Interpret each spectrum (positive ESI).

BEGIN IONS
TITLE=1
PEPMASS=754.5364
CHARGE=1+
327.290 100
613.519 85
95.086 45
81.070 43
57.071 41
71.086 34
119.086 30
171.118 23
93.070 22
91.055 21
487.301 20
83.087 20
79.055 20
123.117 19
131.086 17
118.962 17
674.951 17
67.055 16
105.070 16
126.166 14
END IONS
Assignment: Assigned ions: 327.290 C20H39O3+, 95.086 C7H11+, 81.070 C6H9+. PE 37:4, C42H76NO8P, [M+H]+; phosphatidylethanolamine by its class-specific fragments. Only the total of carbons and double bonds is known. Retention 171 s. Collision energy 30.

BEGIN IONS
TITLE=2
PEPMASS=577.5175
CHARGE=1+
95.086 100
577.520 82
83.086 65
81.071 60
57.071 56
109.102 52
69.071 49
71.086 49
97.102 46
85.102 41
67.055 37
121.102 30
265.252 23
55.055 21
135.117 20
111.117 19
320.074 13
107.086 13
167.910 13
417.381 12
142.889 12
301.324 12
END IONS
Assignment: Assigned ions: 95.086 C7H11+, 83.086 C6H11+, 81.071 C6H9+. Ion formula C37H69O4+; adduct and structure open. Class: Glycerolipids. Confidence 1.00. Retention 173 s. Collision energy 30.

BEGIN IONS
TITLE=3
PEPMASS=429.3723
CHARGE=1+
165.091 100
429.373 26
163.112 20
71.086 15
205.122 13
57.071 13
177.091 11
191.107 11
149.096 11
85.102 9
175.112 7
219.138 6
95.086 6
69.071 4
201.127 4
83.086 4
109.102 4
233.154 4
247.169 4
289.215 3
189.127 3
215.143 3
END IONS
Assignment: Peaks explained: 165.091 C10H13O2+, 163.112 C11H15O+, 71.086 C5H11+. Ion formula C29H49O2+; adduct and structure open. Class: Prenol lipids. Confidence 0.99. Retention 175 s. Collision energy 30.
Structure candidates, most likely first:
Cc1c(C)c2c(c(C)c1O)C=CC(C)(CCCC(C)CCCC(C)CCCC(C)C)O2 as [M+H]+, p=0.12
Tocopherylquinone, CC1=C(C)C(=O)C(CCC(C)(O)CCCC(C)CCCC(C)CCCC(C)C)=C(C)C1=O as [M+H-H2O]+, p=0.09
Cc1c(C)c2c(c(C)c1O)CCC(C)(CCCC(C)CCCC(C)CCCC(C)(C)O)O2 as [M+H-H2O]+, p=0.04
13-hydroxy-alpha-tocopherol, Cc1c(C)c2c(c(C)c1O)CCC(C)(CCCC(C)CCCC(C)CCCC(C)CO)O2 as [M+H-H2O]+, p=0.03
none of these, p=0.72

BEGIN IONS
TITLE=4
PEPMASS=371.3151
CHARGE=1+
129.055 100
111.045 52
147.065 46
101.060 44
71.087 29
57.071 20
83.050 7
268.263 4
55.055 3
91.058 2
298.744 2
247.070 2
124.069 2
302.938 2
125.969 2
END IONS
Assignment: Fragment formulas: 129.055 C6H9O3+, 111.045 C6H7O2+. [M+H]+, C22H42O4, CCCCC(CC)COC(=O)CCCCC(=O)OCC(CC)CCCC, Di(2-ethylhexyl) adipate [level 2] Isomers are not excluded. (Fatty Acyls). Retention 176 s. Collision energy 30.

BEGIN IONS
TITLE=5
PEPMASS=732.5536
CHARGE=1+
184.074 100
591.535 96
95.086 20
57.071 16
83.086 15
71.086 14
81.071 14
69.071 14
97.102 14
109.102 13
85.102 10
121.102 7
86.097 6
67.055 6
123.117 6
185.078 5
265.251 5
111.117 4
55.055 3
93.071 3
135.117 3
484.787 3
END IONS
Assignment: Assigned ions: 184.074 C5H15NO4P+, 95.086 C7H11+, 83.086 C6H11+, 57.071 C4H9+. Ion formula C40H79NO8P+; adduct and structure open. Class: Glycerophospholipids. Confidence 1.00. Retention 176 s. Collision energy 30.

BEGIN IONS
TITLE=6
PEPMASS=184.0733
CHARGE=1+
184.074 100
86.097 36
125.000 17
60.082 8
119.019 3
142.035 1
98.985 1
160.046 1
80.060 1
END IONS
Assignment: Ion formula C5H15NO4P+; adduct and structure open. Possibly formed in the source. Confidence 1.00. Retention 178 s. Collision energy 30.

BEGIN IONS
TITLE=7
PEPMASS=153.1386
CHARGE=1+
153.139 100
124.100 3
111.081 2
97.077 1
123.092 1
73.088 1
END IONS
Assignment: Fragment formulas: 123.092 C7H11N2+, 97.077 C5H9N2+. Ion formula C9H17N2+; adduct and structure open. Confidence 0.97. Retention 179 s. Collision energy 30.

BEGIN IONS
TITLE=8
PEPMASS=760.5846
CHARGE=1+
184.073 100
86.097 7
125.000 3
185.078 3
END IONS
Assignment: Fragments: 184.073 C5H15NO4P+, 86.097 C5H12N+. Level 3: PC 34:1 | C42H82NO8P | [M+H]+. Retention 182 s. Collision energy 30.

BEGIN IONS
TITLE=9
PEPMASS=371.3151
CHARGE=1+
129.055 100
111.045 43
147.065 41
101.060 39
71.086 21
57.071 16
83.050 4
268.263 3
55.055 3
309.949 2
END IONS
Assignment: Assigned ions: 147.065 C6H11O4+, 129.055 C6H9O3+, 111.045 C6H7O2+, 101.060 C5H9O2+, 71.086 C5H11+, 57.071 C4H9+. Di(2-ethylhexyl) adipate, C22H42O4, [M+H]+, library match (level 2). SMILES CCCCC(CC)COC(=O)CCCCC(=O)OCC(CC)CCCC. Belongs to Lipids and lipid-like molecules > Fatty Acyls. Retention 185 s. Collision energy 30.

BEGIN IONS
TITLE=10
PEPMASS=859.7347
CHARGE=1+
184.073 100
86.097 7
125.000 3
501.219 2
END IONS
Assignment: Unknown. Retention 186 s. Collision energy 30.

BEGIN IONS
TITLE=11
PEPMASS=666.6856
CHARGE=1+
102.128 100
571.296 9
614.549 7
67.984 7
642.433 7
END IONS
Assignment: Unknown. Retention 187 s. Collision energy 30.

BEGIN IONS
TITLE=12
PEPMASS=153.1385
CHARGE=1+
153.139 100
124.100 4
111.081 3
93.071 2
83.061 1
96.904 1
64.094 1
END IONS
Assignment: Peaks explained: 93.071 C7H9+, 83.061 C4H7N2+. Ion formula C9H17N2+; adduct and structure open. Confidence 0.96. Retention 189 s. Collision energy 30.

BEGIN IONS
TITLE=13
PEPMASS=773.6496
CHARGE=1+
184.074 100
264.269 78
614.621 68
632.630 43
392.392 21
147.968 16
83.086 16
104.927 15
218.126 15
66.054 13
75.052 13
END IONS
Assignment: Main product ions: 264.269 C18H34N+, 184.074 C5H15NO4P+. Ion formula C44H90N2O6P+; adduct and structure open. Class: Organic phosphoric acids and derivatives. Confidence 1.00. Retention 191 s. Collision energy 30.

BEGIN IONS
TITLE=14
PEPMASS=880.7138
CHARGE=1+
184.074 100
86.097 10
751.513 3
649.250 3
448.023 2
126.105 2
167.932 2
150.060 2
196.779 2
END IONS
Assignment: Main product ions: 184.074 C5H15NO4P+, 86.097 C5H12N+. Level 3: PC O-44:4 | C52H98NO7P | [M+H]+. Only the total of carbons and double bonds is known. Retention 193 s. Collision energy 30.

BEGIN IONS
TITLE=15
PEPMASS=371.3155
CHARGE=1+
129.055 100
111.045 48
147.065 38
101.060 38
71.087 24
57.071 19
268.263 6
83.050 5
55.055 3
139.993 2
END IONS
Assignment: Peaks explained: 147.065 C6H11O4+, 129.055 C6H9O3+, 111.045 C6H7O2+, 101.060 C5H9O2+, 71.087 C5H11+, 57.071 C4H9+. [M+H]+ of Di(2-ethylhexyl) adipate (C22H42O4); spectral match. CCCCC(CC)COC(=O)CCCCC(=O)OCC(CC)CCCC No standard was run, so an isomer is possible. Retention 195 s. Collision energy 30.

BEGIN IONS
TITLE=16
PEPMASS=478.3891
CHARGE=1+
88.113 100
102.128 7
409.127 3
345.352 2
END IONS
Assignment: Fragments: 102.128 C6H16N+, 88.113 C5H14N+. Best ion formula, uncertain: C29H52NO4+. Class: Steroids and steroid derivatives. Confidence 0.78. Retention 195 s. Collision energy 30.

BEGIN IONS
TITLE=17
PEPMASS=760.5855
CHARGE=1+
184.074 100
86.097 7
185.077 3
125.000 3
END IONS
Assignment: Level 3: PC 34:1 | C42H82NO8P | [M+H]+. Sum composition; the individual chains are not resolved. Retention 196 s. Collision energy 30.

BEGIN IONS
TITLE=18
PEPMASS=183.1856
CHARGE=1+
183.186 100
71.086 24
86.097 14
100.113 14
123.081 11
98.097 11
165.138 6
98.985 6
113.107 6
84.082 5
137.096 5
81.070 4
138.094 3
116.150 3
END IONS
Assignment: Ion formula C11H23N2+; adduct and structure open. Confidence 0.95. Retention 198 s. Collision energy 30.
Structure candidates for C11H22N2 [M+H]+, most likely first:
N,N'-dipentylmethanediimine, CCCCCN=C=NCCCCC, p=0.10
none of these, p=0.90

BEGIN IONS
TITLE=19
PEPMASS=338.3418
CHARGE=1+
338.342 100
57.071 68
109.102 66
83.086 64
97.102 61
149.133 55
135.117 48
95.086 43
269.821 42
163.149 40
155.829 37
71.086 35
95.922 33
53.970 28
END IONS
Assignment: Fragments: 149.133 C11H17+, 135.117 C10H15+, 109.102 C8H13+, 97.102 C7H13+, 83.086 C6H11+, 57.071 C4H9+. Ion formula C22H44NO+; adduct and structure open. Class: Fatty Acyls. Confidence 0.99. Retention 202 s. Collision energy 30.

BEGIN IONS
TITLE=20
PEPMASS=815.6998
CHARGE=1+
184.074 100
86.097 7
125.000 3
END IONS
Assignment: Main product ions: 184.074 C5H15NO4P+, 86.097 C5H12N+. Lipid SM 42:1;O2 (C47H95N2O6P, [M+H]+); chains and positions are not fixed. Confidence 0.93. Retention 204 s. Collision energy 30.

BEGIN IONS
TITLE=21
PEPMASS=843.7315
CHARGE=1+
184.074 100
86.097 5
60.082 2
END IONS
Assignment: Peaks explained: 184.074 C5H15NO4P+, 86.097 C5H12N+. Lipid: SM 44:1;O2 (C49H99N2O6P, [M+H]+). Only the total of carbons and double bonds is known. Retention 204 s. Collision energy 30.

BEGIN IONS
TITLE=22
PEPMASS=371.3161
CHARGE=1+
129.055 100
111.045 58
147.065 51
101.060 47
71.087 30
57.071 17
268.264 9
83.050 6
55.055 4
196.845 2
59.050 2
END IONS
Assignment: Di(2-ethylhexyl) adipate, C22H42O4, [M+H]+, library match (level 2). SMILES C(CCC(=O)OCC(CC)CCCC)CC(=O)OCC(CC)CCCC. Class: Fatty Acyls. Retention 204 s. Collision energy 30.

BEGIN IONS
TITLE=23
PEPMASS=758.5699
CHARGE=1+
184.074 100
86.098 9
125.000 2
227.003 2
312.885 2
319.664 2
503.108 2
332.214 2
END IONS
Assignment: Fragments: 184.074 C5H15NO4P+, 86.098 C5H12N+. Level 3: PC 34:2 | C42H80NO8P | [M+H]+. Retention 205 s. Collision energy 30.

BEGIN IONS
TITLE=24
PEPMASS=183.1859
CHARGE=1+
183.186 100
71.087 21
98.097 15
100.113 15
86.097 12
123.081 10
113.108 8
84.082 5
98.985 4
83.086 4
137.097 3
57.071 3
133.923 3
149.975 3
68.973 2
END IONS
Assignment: Peaks explained: 100.113 C6H14N+, 98.097 C6H12N+, 86.097 C5H12N+, 71.087 C5H11+. Ion formula C11H23N2+; adduct and structure open. Confidence 0.95. Retention 206 s. Collision energy 30.
Structure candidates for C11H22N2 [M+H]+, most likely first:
N,N'-dipentylmethanediimine, CCCCCN=C=NCCCCC, p=0.10
none of these, p=0.90

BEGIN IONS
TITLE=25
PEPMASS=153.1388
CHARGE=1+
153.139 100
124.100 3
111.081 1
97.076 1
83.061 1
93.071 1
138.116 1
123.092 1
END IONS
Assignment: Peaks explained: 123.092 C7H11N2+, 97.076 C5H9N2+, 93.071 C7H9+, 83.061 C4H7N2+. Ion formula C9H17N2+; adduct and structure open. Confidence 0.97. Retention 208 s. Collision energy 30.

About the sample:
Organism or sample type: Homo sapiens
Instrument: Thermo Q Exactive Orbitrap
Run details: method: reversed-phase C18, positive mode; extract: methanol; material: whole blood; clinical group: healthy control; disease state: Healthy control; sample source: Whole blood
Title: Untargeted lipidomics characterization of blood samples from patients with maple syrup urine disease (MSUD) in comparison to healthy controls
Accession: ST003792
